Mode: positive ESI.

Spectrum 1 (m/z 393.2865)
376.259 999 C21H34N3O3+
377.262 235
302.187 176 C19H26O3+•
292.202 170 C16H26N3O2+
293.186 101 C16H25N2O3+
209.128 78 C11H17N2O2+
275.174 41 C16H23N2O2+
Result: Likely formula C21H33N3O3 ([M+NH4]+, ion C21H37N4O3+). Likely class: Benzene and substituted derivatives. Elutes at 9.0 min.
Candidates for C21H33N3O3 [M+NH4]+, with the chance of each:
- 0.52 CC(C)(C)C(=O)Nc1cc(NC(=O)C(C)(C)C)cc(NC(=O)C(C)(C)C)c1
- 0.05 N-[3,5-bis(2-methylbutanoylamino)phenyl]-2-methylbutanamide, CCC(C)C(=O)Nc1cc(NC(=O)C(C)CC)cc(NC(=O)C(C)CC)c1
- 0.43 not listed

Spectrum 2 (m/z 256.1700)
256.169 999 C17H22NO+ precursor
173.083 625 C11H11NO+•
132.102 169
184.075 152 C12H10NO+
144.081 126 C10H10N+
86.097 122 C5H12N+
198.091 118 C13H12NO+
174.087 101
186.091 79 C12H12NO+
172.076 55 C11H10NO+
Result: Composition C17H22NO+; not identified further. Likely class: Quinolines and derivatives. Elutes at 9.0 min.

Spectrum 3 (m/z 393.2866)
376.259 999 C21H34N3O3+
377.262 209
302.186 146
292.202 124 C16H26N3O2+
209.129 91 C11H17N2O2+
293.185 90 C16H25N2O3+
303.189 38
275.176 33
218.128 22
Result: Likely formula C21H33N3O3 ([M+NH4]+, ion C21H37N4O3+). Likely class: Benzene and substituted derivatives. Elutes at 9.0 min.
Candidates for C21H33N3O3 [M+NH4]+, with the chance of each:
- 0.52 CC(C)(C)C(=O)Nc1cc(NC(=O)C(C)(C)C)cc(NC(=O)C(C)(C)C)c1
- 0.05 N-[3,5-bis(2-methylbutanoylamino)phenyl]-2-methylbutanamide, CCC(C)C(=O)Nc1cc(NC(=O)C(C)CC)cc(NC(=O)C(C)CC)c1
- 0.43 not listed

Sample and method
Source: Burkholderia
MS platform: impact
Preparation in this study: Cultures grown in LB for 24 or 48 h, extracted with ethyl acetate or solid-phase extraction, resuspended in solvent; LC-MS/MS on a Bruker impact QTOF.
Extract: solid-phase extraction
Strain: Burkholderia multivorans CF-1
Time: 48 h
Medium: LB
Project: Burkholderia trimethoprim LB
Tags: Burkholderia, Trimethoprim
